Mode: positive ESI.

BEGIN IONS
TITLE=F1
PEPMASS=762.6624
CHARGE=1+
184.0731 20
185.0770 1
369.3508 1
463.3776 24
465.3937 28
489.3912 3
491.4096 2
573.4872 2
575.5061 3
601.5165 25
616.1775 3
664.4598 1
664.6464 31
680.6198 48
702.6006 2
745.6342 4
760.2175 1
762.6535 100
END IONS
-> Level 4: C47H88NO6+. It comes off at 9.4 min.
Assigned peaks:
- 184.0731 = C9H12O4+•
- 463.3776 = C29H51O4+
- 465.3937 = C29H53O4+
- 489.3912 = C31H53O4+
- 491.4096 = C31H55O4+
- 575.5061 = C37H67O4+ loss of C10H21NO2
- 601.5165 = C39H69O4+ loss of C8H19NO2
- 680.6198 = C42H82NO5+ loss of C5H6O
- 702.6006 = C44H80NO5+ loss of C3H8O
- 745.6342 = C47H85O6+ loss of NH3
- 762.6535 = C47H88NO6+ (precursor)

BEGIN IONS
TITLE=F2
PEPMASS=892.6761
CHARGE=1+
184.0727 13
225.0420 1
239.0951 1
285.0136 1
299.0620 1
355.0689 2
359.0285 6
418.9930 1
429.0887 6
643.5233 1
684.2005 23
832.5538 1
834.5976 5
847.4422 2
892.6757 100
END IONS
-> PC 44:5, C52H94NO8P, [M+H]+; phosphatidylcholine by its class-specific fragments. It comes off at 8.1 min.
Assigned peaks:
- 184.0727 = C5H15NO4P+
- 834.5976 = C48H85NO8P+ loss of C4H10
- 892.6757 = C52H95NO8P+ (precursor)

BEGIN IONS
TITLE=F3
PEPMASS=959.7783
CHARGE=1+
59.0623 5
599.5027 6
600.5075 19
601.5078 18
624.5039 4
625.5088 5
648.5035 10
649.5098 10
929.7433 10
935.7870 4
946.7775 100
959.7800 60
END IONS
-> Composition C61H103N2O6+; not identified further. Another ion of the same compound would help confirm this. It comes off at 9.9 min.
Assigned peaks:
- 601.5078 = C41H65N2O+
- 625.5088 = C43H65N2O+
- 648.5035 = C42H66NO4+
- 946.7775 = C60H102N2O6+•
- 959.7800 = C61H103N2O6+ (precursor)

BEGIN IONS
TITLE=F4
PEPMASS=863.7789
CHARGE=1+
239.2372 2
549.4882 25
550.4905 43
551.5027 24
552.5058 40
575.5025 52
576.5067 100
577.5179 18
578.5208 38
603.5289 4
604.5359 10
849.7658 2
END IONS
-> Composition C53H103N2O6+; not identified further. Another ion of the same compound would help confirm this. It comes off at 10.4 min.
Assigned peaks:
- 551.5027 = C35H67O4+
- 603.5289 = C34H71N2O6+

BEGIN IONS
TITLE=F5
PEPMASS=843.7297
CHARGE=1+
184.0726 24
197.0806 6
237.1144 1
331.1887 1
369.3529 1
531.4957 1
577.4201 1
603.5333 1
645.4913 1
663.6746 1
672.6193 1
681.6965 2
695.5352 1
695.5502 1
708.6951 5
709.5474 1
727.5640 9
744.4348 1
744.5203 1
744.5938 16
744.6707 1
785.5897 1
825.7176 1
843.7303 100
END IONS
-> Fragments are those of a sphingomyelin. Mass fits SM 44:1;O2, C49H99N2O6P, as [M+H]+. Only the total of carbons and double bonds is known. It comes off at 8.9 min.
Assigned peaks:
- 184.0726 = C5H15NO4P+
- 369.3529 = C27H45+
- 681.6965 = C48H89O+ loss of CH11N2O5P
- 843.7303 = C49H100N2O6P+ (precursor)

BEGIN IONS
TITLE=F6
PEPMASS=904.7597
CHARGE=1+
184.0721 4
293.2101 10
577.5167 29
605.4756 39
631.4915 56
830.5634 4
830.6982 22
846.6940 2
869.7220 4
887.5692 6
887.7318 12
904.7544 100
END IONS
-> Composition C55H102NO8+; not identified further. Class: Glycerolipids. It comes off at 9.0 min.
Assigned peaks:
- 293.2101 = C18H29O3+
- 577.5167 = C37H69O4+
- 605.4756 = C37H65O6+
- 631.4915 = C39H67O6+
- 869.7220 = C55H97O7+ loss of H2O + NH3
- 887.7318 = C55H99O8+ loss of NH3
- 904.7544 = C55H102NO8+ (precursor)

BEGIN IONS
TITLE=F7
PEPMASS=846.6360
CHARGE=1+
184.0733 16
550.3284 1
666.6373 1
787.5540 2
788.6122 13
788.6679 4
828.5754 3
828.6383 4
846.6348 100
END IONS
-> [M+H]+ of PC O-42:7, C50H88NO7P (rule-based lipid annotation). It comes off at 7.8 min.
Assigned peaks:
- 184.0733 = C5H15NO4P+
- 666.6373 = C42H84NO4+ loss of C8H5O3P
- 788.6122 = C48H85O6P+•
- 846.6348 = C50H89NO7P+ (precursor)

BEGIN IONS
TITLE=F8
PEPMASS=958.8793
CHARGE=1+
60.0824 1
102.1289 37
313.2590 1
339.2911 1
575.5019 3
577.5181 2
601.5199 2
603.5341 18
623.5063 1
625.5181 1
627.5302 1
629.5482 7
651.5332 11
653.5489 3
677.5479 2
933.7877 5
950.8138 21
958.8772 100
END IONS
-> Composition C61H116NO6+; not identified further. Class: Glycerolipids. It comes off at 10.5 min.
Assigned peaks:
- 575.5019 = C37H67O4+
- 577.5181 = C37H69O4+
- 601.5199 = C39H69O4+
- 603.5341 = C39H71O4+
- 629.5482 = C41H73O4+
- 958.8772 = C61H116NO6+ (precursor)

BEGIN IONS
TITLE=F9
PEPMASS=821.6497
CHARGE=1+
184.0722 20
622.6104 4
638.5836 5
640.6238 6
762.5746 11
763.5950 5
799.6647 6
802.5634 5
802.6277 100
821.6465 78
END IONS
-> Lipid SM 41:2;O2 (C46H91N2O6P, [M+Na]+); chains and positions are not fixed. It comes off at 7.7 min.
Assigned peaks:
- 762.5746 = C43H82NNaO6P+ loss of C3H9N
- 763.5950 = C44H85NaO6P+ loss of C2H6N2
- 821.6465 = C46H91N2NaO6P+ (precursor)

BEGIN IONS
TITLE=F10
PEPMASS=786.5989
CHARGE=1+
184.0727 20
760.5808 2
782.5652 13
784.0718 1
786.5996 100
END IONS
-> Composition C44H85NO8P+; not identified further. It comes off at 9.6 min.
Assigned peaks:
- 184.0727 = C5H15NO4P+
- 760.5808 = C42H83NO8P+ loss of C2H2
- 786.5996 = C44H85NO8P+ (precursor)

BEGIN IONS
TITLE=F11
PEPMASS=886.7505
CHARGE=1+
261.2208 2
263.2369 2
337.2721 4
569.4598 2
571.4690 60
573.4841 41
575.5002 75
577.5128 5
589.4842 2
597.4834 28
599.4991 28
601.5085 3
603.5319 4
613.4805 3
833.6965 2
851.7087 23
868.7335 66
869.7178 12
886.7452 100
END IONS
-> Composition C55H100NO7+; not identified further. Class: Glycerolipids. It comes off at 9.8 min.
Assigned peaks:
- 337.2721 = C21H37O3+
- 571.4690 = C37H63O4+
- 573.4841 = C37H65O4+
- 575.5002 = C37H67O4+
- 603.5319 = C39H71O4+
- 613.4805 = C39H65O5+
- 851.7087 = C55H95O6+ loss of H2O + NH3
- 868.7335 = C55H98NO6+ loss of H2O
- 869.7178 = C55H97O7+ loss of NH3
- 886.7452 = C55H100NO7+ (precursor)

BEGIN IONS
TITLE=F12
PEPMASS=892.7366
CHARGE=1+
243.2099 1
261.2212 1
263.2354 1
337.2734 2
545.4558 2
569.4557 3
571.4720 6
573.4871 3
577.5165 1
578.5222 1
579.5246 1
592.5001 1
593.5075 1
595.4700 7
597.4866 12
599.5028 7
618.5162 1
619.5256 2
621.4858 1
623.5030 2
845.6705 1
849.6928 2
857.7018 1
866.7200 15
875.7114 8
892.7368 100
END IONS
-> Composition C57H98NO6+; not identified further. Class: Glycerolipids. It comes off at 9.8 min.
Assigned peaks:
- 261.2212 = C18H29O+
- 337.2734 = C21H37O3+
- 545.4558 = C35H61O4+
- 569.4557 = C37H61O4+
- 571.4720 = C37H63O4+
- 573.4871 = C37H65O4+
- 577.5165 = C37H69O4+
- 595.4700 = C39H63O4+
- 597.4866 = C39H65O4+
- 599.5028 = C39H67O4+
- 621.4858 = C41H65O4+
- 623.5030 = C41H67O4+
- 849.6928 = C55H93O6+ loss of C2H5N
- 857.7018 = C57H93O5+ loss of H2O + NH3
- 866.7200 = C55H96NO6+ loss of C2H2
- 875.7114 = C57H95O6+ loss of NH3
- 892.7368 = C57H98NO6+ (precursor)

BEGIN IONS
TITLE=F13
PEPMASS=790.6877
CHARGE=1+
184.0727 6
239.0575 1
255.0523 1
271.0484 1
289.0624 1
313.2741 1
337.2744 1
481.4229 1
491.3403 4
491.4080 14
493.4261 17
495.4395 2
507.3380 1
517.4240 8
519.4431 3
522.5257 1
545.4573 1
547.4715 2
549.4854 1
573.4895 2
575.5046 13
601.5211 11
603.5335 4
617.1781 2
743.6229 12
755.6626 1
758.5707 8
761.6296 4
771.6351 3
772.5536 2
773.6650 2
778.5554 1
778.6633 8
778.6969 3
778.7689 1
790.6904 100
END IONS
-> Precursor ion composition C49H92NO6+; no structure assigned. It comes off at 9.7 min.
Assigned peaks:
- 184.0727 = C9H12O4+•
- 313.2741 = C19H37O3+
- 337.2744 = C21H37O3+
- 481.4229 = C30H57O4+
- 491.4080 = C31H55O4+
- 493.4261 = C31H57O4+
- 495.4395 = C31H59O4+
- 517.4240 = C33H57O4+
- 519.4431 = C33H59O4+
- 522.5257 = C34H68NO2+
- 545.4573 = C35H61O4+
- 547.4715 = C35H63O4+
- 549.4854 = C35H65O4+
- 573.4895 = C37H65O4+
- 575.5046 = C37H67O4+
- 601.5211 = C39H69O4+ loss of C10H23NO2
- 603.5335 = C39H71O4+ loss of C10H21NO2
- 773.6650 = C49H89O6+ loss of NH3
- 790.6904 = C49H92NO6+ (precursor)

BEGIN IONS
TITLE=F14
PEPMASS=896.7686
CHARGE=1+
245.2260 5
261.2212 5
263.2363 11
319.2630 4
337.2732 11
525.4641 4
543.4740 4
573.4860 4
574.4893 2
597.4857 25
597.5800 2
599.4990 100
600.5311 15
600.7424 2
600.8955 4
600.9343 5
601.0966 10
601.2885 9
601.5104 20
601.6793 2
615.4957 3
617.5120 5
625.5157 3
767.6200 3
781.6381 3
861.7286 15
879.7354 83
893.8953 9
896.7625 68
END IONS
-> The ion is best explained as C57H102NO6+. It comes off at 10.1 min.
Assigned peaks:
- 245.2260 = C18H29+
- 261.2212 = C18H29O+
- 263.2363 = C18H31O+
- 337.2732 = C21H37O3+
- 525.4641 = C36H61O2+
- 597.4857 = C39H65O4+
- 601.5104 = C38H67NO4+•
- 617.5120 = C39H69O5+
- 861.7286 = C57H97O5+ loss of H2O + NH3
- 896.7625 = C57H102NO6+ (precursor)

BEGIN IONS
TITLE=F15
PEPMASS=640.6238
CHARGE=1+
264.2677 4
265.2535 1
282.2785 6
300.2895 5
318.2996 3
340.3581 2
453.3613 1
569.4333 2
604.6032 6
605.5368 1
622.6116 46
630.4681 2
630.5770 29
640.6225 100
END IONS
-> Composition C40H82NO4+; not identified further. Class: Sphingolipids. It comes off at 8.3 min.
Assigned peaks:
- 264.2677 = C18H34N+
- 282.2785 = C18H36NO+
- 300.2895 = C18H38NO2+
- 318.2996 = C18H40NO3+
- 340.3581 = C22H46NO+
- 604.6032 = C40H78NO2+ loss of 2 H2O
- 622.6116 = C40H80NO3+ loss of H2O
- 640.6225 = C40H82NO4+ (precursor)

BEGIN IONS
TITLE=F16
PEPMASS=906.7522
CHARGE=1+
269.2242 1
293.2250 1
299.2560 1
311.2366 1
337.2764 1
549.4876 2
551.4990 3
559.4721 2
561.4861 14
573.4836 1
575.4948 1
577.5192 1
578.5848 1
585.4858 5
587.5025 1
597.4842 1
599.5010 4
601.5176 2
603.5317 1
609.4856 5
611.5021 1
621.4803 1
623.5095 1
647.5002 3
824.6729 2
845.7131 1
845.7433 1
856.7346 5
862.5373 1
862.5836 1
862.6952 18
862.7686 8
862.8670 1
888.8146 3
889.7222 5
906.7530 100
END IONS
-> Composition C58H100NO6+; not identified further. Class: Glycerolipids. It comes off at 10.0 min.
Assigned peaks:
- 293.2250 = C22H29+
- 311.2366 = C22H31O+
- 549.4876 = C35H65O4+
- 559.4721 = C36H63O4+
- 561.4861 = C36H65O4+
- 585.4858 = C38H65O4+
- 587.5025 = C38H67O4+
- 597.4842 = C39H65O4+
- 599.5010 = C39H67O4+
- 601.5176 = C39H69O4+
- 603.5317 = C39H71O4+
- 609.4856 = C40H65O4+
- 611.5021 = C40H67O4+
- 647.5002 = C43H67O4+
- 824.6729 = C52H90NO6+ loss of C6H10
- 856.7346 = C54H98NO6+ loss of C4H2
- 862.6952 = C55H92NO6+ loss of C3H8
- 862.7686 = C57H100NO4+ loss of CO2
- 906.7530 = C58H100NO6+ (precursor)

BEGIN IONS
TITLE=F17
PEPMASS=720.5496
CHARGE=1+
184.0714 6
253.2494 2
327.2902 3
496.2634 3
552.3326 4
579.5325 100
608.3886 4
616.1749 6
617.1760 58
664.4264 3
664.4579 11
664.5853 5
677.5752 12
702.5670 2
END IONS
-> Composition C39H79NO8P+; not identified further. Class: Glycerophospholipids. It comes off at 7.8 min.
Assigned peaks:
- 579.5325 = C37H71O4+ loss of C2H8NO4P

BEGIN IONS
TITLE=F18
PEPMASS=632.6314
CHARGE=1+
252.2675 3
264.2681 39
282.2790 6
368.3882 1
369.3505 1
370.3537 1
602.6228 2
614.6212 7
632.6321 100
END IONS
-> Composition C42H82NO2+; not identified further. It comes off at 9.0 min.
Assigned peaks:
- 252.2675 = C17H34N+
- 264.2681 = C18H34N+
- 282.2790 = C18H36NO+
- 602.6228 = C41H80NO+ loss of CH2O
- 614.6212 = C42H80NO+ loss of H2O
- 632.6321 = C42H82NO2+ (precursor)

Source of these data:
Organism: Mus musculus
Study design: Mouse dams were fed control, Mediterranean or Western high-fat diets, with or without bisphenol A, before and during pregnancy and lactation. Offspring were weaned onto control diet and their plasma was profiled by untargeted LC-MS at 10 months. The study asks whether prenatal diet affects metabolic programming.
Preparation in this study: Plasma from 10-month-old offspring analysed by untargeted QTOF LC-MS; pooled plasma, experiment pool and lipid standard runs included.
Material: plasma
Treatment: maternal Western diet plus BPA
Time: 10 months
Project: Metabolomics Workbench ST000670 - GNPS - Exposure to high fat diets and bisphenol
